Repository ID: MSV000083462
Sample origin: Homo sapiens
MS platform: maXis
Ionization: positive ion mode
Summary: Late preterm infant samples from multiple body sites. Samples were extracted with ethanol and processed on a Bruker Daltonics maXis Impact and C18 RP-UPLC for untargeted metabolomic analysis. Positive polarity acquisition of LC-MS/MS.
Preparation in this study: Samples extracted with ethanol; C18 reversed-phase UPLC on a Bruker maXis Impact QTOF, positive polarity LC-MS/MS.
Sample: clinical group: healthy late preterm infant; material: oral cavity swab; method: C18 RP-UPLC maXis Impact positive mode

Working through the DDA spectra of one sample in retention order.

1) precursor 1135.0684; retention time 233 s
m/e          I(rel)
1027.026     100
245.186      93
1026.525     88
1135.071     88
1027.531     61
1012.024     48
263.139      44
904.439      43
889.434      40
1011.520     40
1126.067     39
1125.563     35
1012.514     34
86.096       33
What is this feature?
Unassigned.

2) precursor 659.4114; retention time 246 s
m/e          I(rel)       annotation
181.049      100
268.165      43           C13H22N3O3+
282.181      42           C14H24N3O3+
659.411      40           C34H55N6O7+ precursor
169.097      36           C8H13N2O2+
381.249      25
211.144      21           C11H19N2O2+
353.255      17
546.329      15
279.171      11           C15H23N2O3+
415.234      11           C22H31N4O4+
182.052      10
183.149      9            C10H19N2O+
528.317      9
Annotation?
Likely formula C34H54N6O7 ([M+H]+, ion C34H55N6O7+).

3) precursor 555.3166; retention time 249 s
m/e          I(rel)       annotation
136.075      100          C8H10NO+
249.160      89           C14H21N2O2+
277.155      46           C15H21N2O3+
86.096       33           C5H12N+
279.170      28           C15H23N2O3+
250.163      14
166.086      12           C9H12NO2+
199.180      10           C11H23N2O+
137.079      8
278.158      7
227.176      6            C12H23N2O2+
280.173      5
390.239      4
120.080      3
Which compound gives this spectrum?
Likely formula C30H42N4O6 ([M+H]+, ion C30H43N4O6+). Likely class: Polypeptides.
Ranked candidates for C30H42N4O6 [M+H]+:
  CC(C)CC(NC(=O)C(N)Cc1ccc(O)cc1)C(=O)NC(CC(C)C)C(=O)NC(Cc1ccccc1)C(=O)O: 30%
  CCC(C)C(NC(=O)C(N)Cc1ccc(O)cc1)C(=O)NC(CC(C)C)C(=O)NC(Cc1ccccc1)C(=O)O (in silico): 5%
  other: 65%

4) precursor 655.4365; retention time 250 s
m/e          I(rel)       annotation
655.438      100          C32H59N6O8+ precursor
211.144      78           C11H19N2O2+
411.260      60           C20H35N4O5+
183.149      50           C10H19N2O+
393.249      48
298.176      43           C14H24N3O4+
542.354      32
324.228      27           C17H30N3O3+
280.165      25           C14H22N3O3+
506.333      24
524.344      23
201.123      18           C9H17N2O3+
337.104      16
173.129      16           C8H17N2O2+
What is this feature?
Likely formula C32H58N6O8 ([M+H]+, ion C32H59N6O8+).

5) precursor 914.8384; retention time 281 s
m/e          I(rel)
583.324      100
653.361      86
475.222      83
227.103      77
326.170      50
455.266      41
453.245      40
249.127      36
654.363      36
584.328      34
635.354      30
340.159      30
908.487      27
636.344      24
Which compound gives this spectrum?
No confident match or formula.

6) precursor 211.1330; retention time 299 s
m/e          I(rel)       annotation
105.033      100          C7H5O+ (C5H14O2 lost)
149.060      32           C9H9O2+ (C3H10O lost)
105.069      17           C8H9+ (C4H10O3 lost)
95.049       15           C6H7O+ (C6H12O2 lost)
81.034       12           C5H5O+ (C7H14O2 lost)
83.049       11           C5H7O+ (C7H12O2 lost)
91.054       10           C7H7+ (C5H12O3 lost)
129.068      9
79.056       9            C6H7+ (C6H12O3 lost)
81.071       7            C6H9+ (C6H10O3 lost)
93.070       7            C7H9+ (C5H10O3 lost)
106.037      6
119.086      6            C9H11+ (C3H8O3 lost)
95.085       5            C7H11+ (C5H8O3 lost)
Annotation?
The ion is C12H19O3+.

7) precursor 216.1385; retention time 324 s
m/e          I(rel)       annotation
216.139      100          C14H18NO+ precursor
172.076      87           C11H10NO+ (C3H8 lost)
187.097      41
158.097      29           C11H12N+ (C3H6O lost)
130.065      25           C9H8N+ (C5H10O lost)
188.108      23           C12H14NO+ (C2H4 lost)
95.086       20           C7H11+ (C7H7NO lost)
132.081      17           C9H10N+ (C5H8O lost)
160.075      16           C10H10NO+ (C4H8 lost)
144.080      13           C10H10N+ (C4H8O lost)
123.078      12
160.112      12           C11H14N+ (C3H4O lost)
105.035      12
104.048      11
Best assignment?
Likely formula C14H17NO ([M+H]+, ion C14H18NO+).

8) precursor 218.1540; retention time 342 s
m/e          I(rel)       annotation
120.044      100          C7H6NO+ (C7H14 lost)
215.023      29
105.033      27           C7H5O+ (C7H15N lost)
156.079      23           C11H10N+ (C3H10O lost)
158.098      22           C11H12N+ (C3H8O lost)
200.143      21           C14H18N+ (H2O lost)
197.012      21
92.050       18           C6H6N+ (C8H14O lost)
171.105      15
179.002      14
143.072      14
160.989      11
130.065      10           C9H8N+ (C5H12O lost)
95.050       10           C6H7O+ (C8H13N lost)
Which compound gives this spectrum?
The ion is C14H20NO+.
